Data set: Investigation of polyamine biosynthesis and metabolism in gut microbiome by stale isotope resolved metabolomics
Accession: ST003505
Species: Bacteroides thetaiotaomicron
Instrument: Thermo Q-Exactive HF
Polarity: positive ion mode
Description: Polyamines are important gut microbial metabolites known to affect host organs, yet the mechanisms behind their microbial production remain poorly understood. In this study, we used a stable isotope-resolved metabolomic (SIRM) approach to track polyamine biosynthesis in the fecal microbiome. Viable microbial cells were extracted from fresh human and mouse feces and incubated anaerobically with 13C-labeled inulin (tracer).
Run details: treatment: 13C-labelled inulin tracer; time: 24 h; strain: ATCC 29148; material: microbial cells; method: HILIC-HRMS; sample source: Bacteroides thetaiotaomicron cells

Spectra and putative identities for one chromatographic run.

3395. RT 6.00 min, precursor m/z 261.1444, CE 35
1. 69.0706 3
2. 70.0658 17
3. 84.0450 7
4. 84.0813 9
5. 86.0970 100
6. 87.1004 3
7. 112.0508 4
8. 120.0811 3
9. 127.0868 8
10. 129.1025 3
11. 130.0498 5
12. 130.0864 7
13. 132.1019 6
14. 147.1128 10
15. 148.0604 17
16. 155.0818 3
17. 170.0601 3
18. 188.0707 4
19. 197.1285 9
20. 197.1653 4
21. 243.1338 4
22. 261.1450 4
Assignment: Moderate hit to Leu-Glu, CC(C)CC(N)C(=O)NC(CCC(=O)O)C(=O)O; C11H20N2O5 as [M+H]+. The formula is firmer than the structure. Belongs to Organic acids and derivatives > Carboxylic acids and derivatives.
Assigned peaks: 69.0706 C5H9+; 70.0658 C4H8N+; 84.0450 C4H6NO+; 84.0813 C5H10N+; 86.0970 C5H12N+; 129.1025 C6H13N2O+; 130.0498 C5H8NO3+; 130.0864 C6H12NO2+; 147.1128 C6H15N2O2+; 148.0604 C5H10NO4+; 243.1338 C11H19N2O4+ (H2O lost); 261.1450 precursor

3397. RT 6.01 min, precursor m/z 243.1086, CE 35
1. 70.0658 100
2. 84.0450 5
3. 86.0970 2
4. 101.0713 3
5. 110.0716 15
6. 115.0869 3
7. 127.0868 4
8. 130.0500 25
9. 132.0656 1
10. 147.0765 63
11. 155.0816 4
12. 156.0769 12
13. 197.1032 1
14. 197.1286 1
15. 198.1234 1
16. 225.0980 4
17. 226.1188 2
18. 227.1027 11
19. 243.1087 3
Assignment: The ion is C9H15N4O4+. Likely class: Carboxylic acids and derivatives. Confidence 1.00.
Assigned peaks: 70.0658 C4H8N+; 84.0450 C4H6NO+; 110.0716 C5H8N3+; 127.0868 C6H11N2O+; 130.0500 C5H8NO3+; 147.0765 C5H11N2O3+ (C4H4N2O lost); 155.0816 C7H11N2O2+ (C2H4N2O2 lost); 156.0769 C6H10N3O2+ (C3H5NO2 lost); 225.0980 C9H13N4O3+ (H2O lost); 243.1087 precursor

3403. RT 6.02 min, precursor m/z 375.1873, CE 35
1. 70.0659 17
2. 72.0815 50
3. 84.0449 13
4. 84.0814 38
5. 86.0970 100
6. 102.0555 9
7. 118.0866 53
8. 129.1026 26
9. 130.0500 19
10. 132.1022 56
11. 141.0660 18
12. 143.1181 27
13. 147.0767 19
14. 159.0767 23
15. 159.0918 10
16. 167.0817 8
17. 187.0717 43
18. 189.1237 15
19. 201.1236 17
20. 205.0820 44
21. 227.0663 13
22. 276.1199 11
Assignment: C15H27N4O7+; most likely C15H26N4O7 as [M+H]+. No structure assigned. Confidence 0.95.
Assigned peaks: 70.0659 C4H8N+; 72.0815 C4H10N+; 84.0449 C4H6NO+; 84.0814 C5H10N+; 86.0970 C5H12N+; 102.0555 C4H8NO2+; 118.0866 C5H12NO2+; 129.1026 C6H13N2O+; 130.0500 C5H8NO3+; 132.1022 C6H14NO2+; 141.0660 C6H9N2O2+; 143.1181 C7H15N2O+; 147.0767 C5H11N2O3+; 159.0767 C6H11N2O3+; 159.0918 C10H11N2+; 167.0817 C8H11N2O2+; 187.0717 C7H11N2O4+; 189.1237 C8H17N2O3+; 201.1236 C9H17N2O3+; 205.0820 C7H13N2O5+; 227.0663 C9H11N2O5+; 276.1199 C10H18N3O6+ (C5H9NO lost)

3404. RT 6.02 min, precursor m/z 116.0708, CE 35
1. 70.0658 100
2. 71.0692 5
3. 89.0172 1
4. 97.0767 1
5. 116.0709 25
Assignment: The ion is C5H10NO2+. Likely class: Carboxylic acids and derivatives. Possibly formed in the source. Confidence 1.00.
Assigned peaks: 70.0658 C4H8N+ (CH2O2 lost); 116.0709 precursor

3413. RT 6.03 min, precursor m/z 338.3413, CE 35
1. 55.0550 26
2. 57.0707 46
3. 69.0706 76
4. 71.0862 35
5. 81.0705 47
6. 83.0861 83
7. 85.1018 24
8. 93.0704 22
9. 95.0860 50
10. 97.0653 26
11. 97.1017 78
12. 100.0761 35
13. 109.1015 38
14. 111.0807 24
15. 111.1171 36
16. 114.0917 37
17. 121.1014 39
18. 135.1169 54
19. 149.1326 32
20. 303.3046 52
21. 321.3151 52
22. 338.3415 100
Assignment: FA 22:1 amide, C22H43NO, [M+H]+ (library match). Double-bond position and branching are not determined. Class: fatty acid amide.
Assigned peaks: 55.0550 C4H7+; 57.0707 C4H9+; 69.0706 C5H9+; 71.0862 C5H11+; 81.0705 C6H9+; 83.0861 C6H11+; 85.1018 C6H13+; 93.0704 C7H9+; 95.0860 C7H11+; 97.0653 C6H9O+; 97.1017 C7H13+; 100.0761 C5H10NO+; 109.1015 C8H13+; 111.0807 C7H11O+; 111.1171 C8H15+; 114.0917 C6H12NO+; 121.1014 C9H13+; 135.1169 C10H15+; 149.1326 C11H17+; 303.3046 C22H39+ (H2O + NH3 lost); 321.3151 C22H41O+ (NH3 lost); 338.3415 precursor

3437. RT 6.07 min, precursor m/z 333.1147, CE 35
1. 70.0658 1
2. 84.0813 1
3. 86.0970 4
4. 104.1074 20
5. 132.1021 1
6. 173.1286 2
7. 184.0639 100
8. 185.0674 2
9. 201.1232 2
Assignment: Unassigned.

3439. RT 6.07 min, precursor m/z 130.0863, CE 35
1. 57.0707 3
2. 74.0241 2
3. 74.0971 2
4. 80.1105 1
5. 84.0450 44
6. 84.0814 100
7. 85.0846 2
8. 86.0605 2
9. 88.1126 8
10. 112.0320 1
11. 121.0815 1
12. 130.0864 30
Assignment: The ion is C6H12NO2+. Likely class: Carboxylic acids and derivatives. Possibly formed in the source. Confidence 1.00.
Assigned peaks: 84.0450 C4H6NO+ (C2H6O lost); 84.0814 C5H10N+ (CH2O2 lost); 130.0864 precursor

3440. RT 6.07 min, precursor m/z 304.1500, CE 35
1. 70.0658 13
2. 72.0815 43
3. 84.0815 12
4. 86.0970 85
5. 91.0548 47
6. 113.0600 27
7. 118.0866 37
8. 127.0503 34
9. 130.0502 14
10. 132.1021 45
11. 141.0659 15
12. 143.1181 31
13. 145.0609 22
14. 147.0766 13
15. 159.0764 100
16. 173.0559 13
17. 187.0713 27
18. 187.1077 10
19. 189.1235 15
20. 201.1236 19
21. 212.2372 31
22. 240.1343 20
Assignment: C12H22N3O6+; most likely C12H21N3O6 as [M+H]+. No structure assigned. Confidence 0.99.
Assigned peaks: 70.0658 C4H8N+; 72.0815 C4H10N+; 84.0815 C5H10N+; 86.0970 C5H12N+; 91.0548 C7H7+; 113.0600 C6H9O2+; 118.0866 C5H12NO2+; 127.0503 C5H7N2O2+; 130.0502 C5H8NO3+; 132.1021 C6H14NO2+; 141.0659 C6H9N2O2+; 143.1181 C7H15N2O+; 145.0609 C5H9N2O3+; 147.0766 C5H11N2O3+; 159.0764 C6H11N2O3+; 173.0559 C6H9N2O4+; 187.0713 C7H11N2O4+; 187.1077 C8H15N2O3+; 189.1235 C8H17N2O3+; 201.1236 C9H17N2O3+; 240.1343 C11H18N3O3+ (CH2O2 + H2O lost)

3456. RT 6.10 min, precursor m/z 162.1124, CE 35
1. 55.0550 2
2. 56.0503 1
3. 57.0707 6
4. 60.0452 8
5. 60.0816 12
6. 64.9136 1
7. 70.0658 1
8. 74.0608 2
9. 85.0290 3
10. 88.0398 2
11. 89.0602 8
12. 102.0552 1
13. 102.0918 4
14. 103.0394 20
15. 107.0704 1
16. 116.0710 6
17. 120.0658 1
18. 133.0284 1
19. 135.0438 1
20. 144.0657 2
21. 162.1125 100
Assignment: The ion is C7H16NO3+. Likely class: Organonitrogen compounds. Confidence 1.00.
Assigned peaks: 55.0550 C4H7+; 56.0503 C3H6N+; 57.0707 C4H9+; 60.0452 C2H6NO+; 60.0816 C3H10N+; 70.0658 C4H8N+ (C3H8O3 lost); 74.0608 C3H8NO+ (C4H8O2 lost); 85.0290 C4H5O2+ (C3H11NO lost); 88.0398 C3H6NO2+ (C4H10O lost); 89.0602 C4H9O2+ (C3H7NO lost); 102.0552 C4H8NO2+ (C3H8O lost); 102.0918 C5H12NO+ (C2H4O2 lost); 103.0394 C4H7O3+ (C3H9N lost); 107.0704 C4H11O3+ (C3H5N lost); 116.0710 C5H10NO2+ (C2H6O lost); 120.0658 C4H10NO3+ (C3H6 lost); 162.1125 precursor

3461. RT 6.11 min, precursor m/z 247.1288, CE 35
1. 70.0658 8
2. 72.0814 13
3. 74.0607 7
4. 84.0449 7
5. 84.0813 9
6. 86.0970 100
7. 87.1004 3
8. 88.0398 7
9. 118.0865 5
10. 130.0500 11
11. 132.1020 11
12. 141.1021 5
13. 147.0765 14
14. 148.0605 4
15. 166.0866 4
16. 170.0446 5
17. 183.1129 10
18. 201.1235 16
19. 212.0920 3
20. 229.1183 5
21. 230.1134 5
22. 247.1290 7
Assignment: C10H19N2O5+; most likely C10H18N2O5 as [M+H]+. No structure assigned. Likely class: Carboxylic acids and derivatives. Confidence 1.00.
Assigned peaks: 70.0658 C4H8N+; 72.0814 C4H10N+; 74.0607 C3H8NO+; 84.0449 C4H6NO+; 84.0813 C5H10N+; 86.0970 C5H12N+; 88.0398 C3H6NO2+; 118.0865 C5H12NO2+; 130.0500 C5H8NO3+; 132.1020 C6H14NO2+; 141.1021 C7H13N2O+; 147.0765 C5H11N2O3+; 170.0446 C7H8NO4+ (C3H11NO lost); 183.1129 C9H15N2O2+ (CH2O2 + H2O lost); 201.1235 C9H17N2O3+ (CH2O2 lost); 229.1183 C10H17N2O4+ (H2O lost); 247.1290 precursor
Chance of each structure for C10H18N2O5 [M+H]+: 14% Asp-Ile, CCC(C)C(NC(=O)C(N)CC(=O)O)C(=O)O; 4% aspartylleucine, CC(C)CC(NC(=O)C(N)CC(=O)O)C(=O)O; 82% other

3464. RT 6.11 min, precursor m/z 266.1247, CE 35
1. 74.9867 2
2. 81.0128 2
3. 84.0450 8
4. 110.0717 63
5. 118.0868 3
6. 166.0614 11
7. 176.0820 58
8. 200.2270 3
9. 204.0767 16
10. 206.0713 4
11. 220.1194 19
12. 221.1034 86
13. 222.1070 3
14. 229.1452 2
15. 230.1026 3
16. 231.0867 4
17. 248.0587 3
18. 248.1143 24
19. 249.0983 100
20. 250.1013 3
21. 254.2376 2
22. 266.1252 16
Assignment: C11H16N5O3+; most likely C11H15N5O3 as [M+H]+. No structure assigned. Likely class: Carboxylic acids and derivatives. Confidence 0.93.
Assigned peaks: 84.0450 C4H6NO+; 110.0717 C5H8N3+; 166.0614 C7H8N3O2+; 176.0820 C9H10N3O+ (C2H6N2O2 lost); 204.0767 C10H10N3O2+ (CH6N2O lost); 220.1194 C10H14N5O+ (CH2O2 lost); 221.1034 C10H13N4O2+ (CH3NO lost); 248.1143 C11H14N5O2+ (H2O lost); 249.0983 C11H13N4O3+ (NH3 lost); 266.1252 precursor
Chance of each structure: 19% NC(=O)CCC1NC(=O)C(Cc2cnc[nH]2)NC1=O as [M+H]+ (in silico); 4% glutaminylhistidine, NC(=O)CCC(N)C(=O)NC(Cc1cnc[nH]1)C(=O)O as [M+H-H2O]+; 77% other

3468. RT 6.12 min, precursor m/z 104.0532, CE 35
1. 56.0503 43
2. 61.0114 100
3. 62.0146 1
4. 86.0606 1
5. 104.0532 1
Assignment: C4H10NS+; most likely C4H9NS as [M+H]+. No structure assigned. Confidence 0.94.
Assigned peaks: 56.0503 C3H6N+ (CH4S lost); 61.0114 C2H5S+ (C2H5N lost); 104.0532 precursor
Chance of each structure for C4H9NS [M+H]+: 17% CSCCC=N (in silico); 10% 1-(methylsulfanylmethyl)aziridine, CSCN1CC1; 5% N-(methylsulfanylmethyl)ethenamine, C=CNCSC; 68% other

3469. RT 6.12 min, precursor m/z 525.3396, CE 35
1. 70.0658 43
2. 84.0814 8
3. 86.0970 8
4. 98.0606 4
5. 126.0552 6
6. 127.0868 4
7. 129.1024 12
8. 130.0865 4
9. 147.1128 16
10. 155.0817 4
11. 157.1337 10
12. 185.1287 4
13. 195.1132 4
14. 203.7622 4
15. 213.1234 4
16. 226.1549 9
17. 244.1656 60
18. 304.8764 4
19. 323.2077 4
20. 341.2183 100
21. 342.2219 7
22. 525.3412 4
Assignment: C25H45N6O6+; most likely C25H44N6O6 as [M+H]+. No structure assigned. Likely class: Polypeptides. Confidence 0.97.
Assigned peaks: 70.0658 C4H8N+; 84.0814 C5H10N+; 86.0970 C5H12N+; 98.0606 C5H8NO+; 126.0552 C6H8NO2+; 127.0868 C6H11N2O+; 129.1024 C6H13N2O+; 147.1128 C6H15N2O2+; 157.1337 C8H17N2O+; 185.1287 C9H17N2O2+; 195.1132 C10H15N2O2+; 226.1549 C11H20N3O2+; 244.1656 C11H22N3O3+; 323.2077 C16H27N4O3+; 341.2183 C16H29N4O4+; 525.3412 precursor
Chance of each structure for C25H44N6O6 [M+H]+: 15% CCC(C)C(NC(=O)C(C)N)C(=O)N1CCCC1C(=O)N1CCCC1C(=O)NC(CCCCN)C(=O)O (in silico); 9% CC(C)CC(NC(=O)C(C)N)C(=O)N1CCCC1C(=O)N1CCCC1C(=O)NC(CCCCN)C(=O)O (in silico); 76% other

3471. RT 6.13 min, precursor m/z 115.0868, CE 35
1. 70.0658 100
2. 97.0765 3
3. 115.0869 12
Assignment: The ion is C5H11N2O+. Likely class: Carboxylic acids and derivatives. Possibly formed in the source. Confidence 1.00.
Assigned peaks: 70.0658 C4H8N+ (CH3NO lost); 115.0869 precursor

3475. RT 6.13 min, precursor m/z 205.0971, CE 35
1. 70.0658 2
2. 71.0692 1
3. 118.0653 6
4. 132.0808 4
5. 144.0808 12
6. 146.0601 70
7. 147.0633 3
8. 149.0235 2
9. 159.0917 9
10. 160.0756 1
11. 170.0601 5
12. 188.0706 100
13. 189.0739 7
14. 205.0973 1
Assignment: Neutral formula C11H12N2O2 ([M+H]+); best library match Tryptophan, SMILES NC(Cc1c[nH]c2ccccc12)C(=O)O. Ambiguous: O=C(O)CNCc1c[nH]c2ccccc12 fits too. Belongs to Indoles and derivatives.
Assigned peaks: 118.0653 C8H8N+ (C3H5NO2 lost); 132.0808 C9H10N+ (C2H3NO2 lost); 144.0808 C10H10N+ (CH3NO2 lost); 146.0601 C9H8NO+ (C2H5NO lost); 159.0917 C10H11N2+ (CH2O2 lost); 160.0756 C10H10NO+ (CH3NO lost); 170.0601 C11H8NO+ (H2O + NH3 lost); 188.0706 C11H10NO2+ (NH3 lost); 205.0973 precursor

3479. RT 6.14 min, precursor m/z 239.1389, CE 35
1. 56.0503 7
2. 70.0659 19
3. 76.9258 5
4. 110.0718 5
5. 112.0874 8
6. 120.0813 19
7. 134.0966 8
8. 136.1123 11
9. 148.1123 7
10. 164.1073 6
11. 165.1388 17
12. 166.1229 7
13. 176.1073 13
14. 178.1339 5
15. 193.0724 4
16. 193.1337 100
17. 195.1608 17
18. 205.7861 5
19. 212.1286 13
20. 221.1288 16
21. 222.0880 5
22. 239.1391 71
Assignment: The ion is C12H19N2O3+. Confidence 0.98.
Assigned peaks: 56.0503 C3H6N+; 70.0659 C4H8N+; 120.0813 C8H10N+; 134.0966 C9H12N+; 136.1123 C9H14N+; 148.1123 C10H14N+ (C2H5NO3 lost); 164.1073 C10H14NO+ (C2H5NO2 lost); 165.1388 C10H17N2+ (C2H2O3 lost); 166.1229 C10H16NO+ (C2H3NO2 lost); 176.1073 C11H14NO+ (CH5NO2 lost); 193.1337 C11H17N2O+ (CH2O2 lost); 212.1286 C11H18NO3+ (HCN lost); 221.1288 C12H17N2O2+ (H2O lost); 239.1391 precursor

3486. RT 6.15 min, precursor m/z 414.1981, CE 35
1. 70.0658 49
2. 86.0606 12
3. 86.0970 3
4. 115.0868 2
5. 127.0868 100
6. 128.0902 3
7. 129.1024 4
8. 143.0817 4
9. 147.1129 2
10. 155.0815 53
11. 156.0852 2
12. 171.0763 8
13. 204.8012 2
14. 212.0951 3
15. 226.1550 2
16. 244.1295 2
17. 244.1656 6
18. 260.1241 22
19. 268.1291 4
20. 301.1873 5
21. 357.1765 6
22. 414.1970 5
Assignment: C17H28N5O7+; most likely C17H27N5O7 as [M+H]+. No structure assigned. Likely class: Polypeptides. Confidence 0.96.
Assigned peaks: 70.0658 C4H8N+; 86.0606 C4H8NO+; 127.0868 C6H11N2O+; 143.0817 C6H11N2O2+; 155.0815 C7H11N2O2+; 171.0763 C7H11N2O3+; 244.1656 C11H22N3O3+; 260.1241 C10H18N3O5+; 301.1873 C13H25N4O4+; 414.1970 precursor
Chance of each structure for C17H27N5O7 [M+H]+: 14% CC(NC(=O)CNC(=O)C1CC(O)CN1C(=O)C1CCCN1C(=O)CN)C(=O)O (in silico); 86% other

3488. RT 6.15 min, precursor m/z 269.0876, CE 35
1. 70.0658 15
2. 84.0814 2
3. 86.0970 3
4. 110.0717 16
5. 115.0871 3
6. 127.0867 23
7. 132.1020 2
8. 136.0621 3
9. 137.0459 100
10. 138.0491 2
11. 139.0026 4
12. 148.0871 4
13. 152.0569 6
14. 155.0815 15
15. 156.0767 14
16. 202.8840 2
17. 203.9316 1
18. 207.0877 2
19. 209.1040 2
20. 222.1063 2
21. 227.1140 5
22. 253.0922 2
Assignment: C10H13N4O5+; most likely C10H12N4O5 as [M+H]+. No structure assigned. Confidence 0.97.
Assigned peaks: 70.0658 C4H8N+; 110.0717 C5H8N3+; 127.0867 C6H11N2O+; 137.0459 C5H5N4O+; 148.0871 C8H10N3+; 155.0815 C7H11N2O2+; 156.0767 C6H10N3O2+
Chance of each structure for C10H12N4O5 [M+H]+: 30% Inosine, O=c1nc[nH]c2c1ncn2C1OC(CO)C(O)C1O; 11% Allopurinol riboside, OCC1OC(n2ncc3c(O)ncnc32)C(O)C1O; 59% other

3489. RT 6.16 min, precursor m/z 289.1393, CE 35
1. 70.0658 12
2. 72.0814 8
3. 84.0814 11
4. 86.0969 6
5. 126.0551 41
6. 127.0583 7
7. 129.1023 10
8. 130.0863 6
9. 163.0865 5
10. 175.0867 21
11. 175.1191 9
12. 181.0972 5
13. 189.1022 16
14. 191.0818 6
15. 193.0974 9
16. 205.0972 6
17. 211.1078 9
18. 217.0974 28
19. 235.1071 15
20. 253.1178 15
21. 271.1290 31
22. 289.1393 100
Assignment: C12H21N2O6+; most likely C12H20N2O6 as [M+H]+. No structure assigned. Likely class: Diazines. Confidence 0.96.
Assigned peaks: 70.0658 C4H8N+; 72.0814 C4H10N+; 84.0814 C5H10N+; 86.0969 C5H12N+; 126.0551 C6H8NO2+; 129.1023 C6H13N2O+; 130.0863 C6H12NO2+; 163.0865 C9H11N2O+; 175.0867 C10H11N2O+; 181.0972 C9H13N2O2+; 189.1022 C11H13N2O+; 191.0818 C10H11N2O2+ (C2H10O4 lost); 193.0974 C10H13N2O2+ (C2H8O4 lost); 205.0972 C11H13N2O2+ (CH8O4 lost); 211.1078 C10H15N2O3+ (C2H6O3 lost); 217.0974 C12H13N2O2+ (H8O4 lost); 271.1290 C12H19N2O5+ (H2O lost); 289.1393 precursor
Chance of each structure for C12H20N2O6 [M+H]+: 9% 4-[6-(2,3,4-trihydroxybutyl)pyrazin-2-yl]butane-1,2,3-triol, OCC(O)C(O)Cc1cncc(CC(O)C(O)CO)n1; 8% 4-[5-(2,3,4-trihydroxybutyl)pyrazin-2-yl]butane-1,2,3-triol, OCC(O)C(O)Cc1cnc(CC(O)C(O)CO)cn1 (in silico); 4% 1-[5-(3,4-dihydroxybutyl)pyrazin-2-yl]butane-1,2,3,4-tetrol, OCC(O)CCc1cnc(C(O)C(O)C(O)CO)cn1; 79% other

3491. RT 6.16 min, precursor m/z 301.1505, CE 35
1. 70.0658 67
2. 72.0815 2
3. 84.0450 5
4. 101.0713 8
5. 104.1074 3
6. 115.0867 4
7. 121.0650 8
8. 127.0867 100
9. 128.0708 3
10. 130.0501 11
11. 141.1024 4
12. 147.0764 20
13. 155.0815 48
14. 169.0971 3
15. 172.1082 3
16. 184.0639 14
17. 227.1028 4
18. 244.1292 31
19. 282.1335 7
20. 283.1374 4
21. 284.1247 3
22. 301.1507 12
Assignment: C12H21N4O5+; most likely C12H20N4O5 as [M+H]+. No structure assigned. Likely class: Polypeptides. Confidence 0.99.
Assigned peaks: 70.0658 C4H8N+; 84.0450 C4H6NO+; 101.0713 C4H9N2O+; 121.0650 C8H9O+; 127.0867 C6H11N2O+; 130.0501 C5H8NO3+; 147.0764 C5H11N2O3+; 155.0815 C7H11N2O2+; 184.0639 C11H8N2O+•; 244.1292 C10H18N3O4+ (C2H3NO lost); 301.1507 precursor
Chance of each structure for C12H20N4O5 [M+H]+: 30% Gly-Pro-Gln, NCC(=O)N1CCCC1C(=O)NC(CCC(N)=O)C(=O)O; 70% other
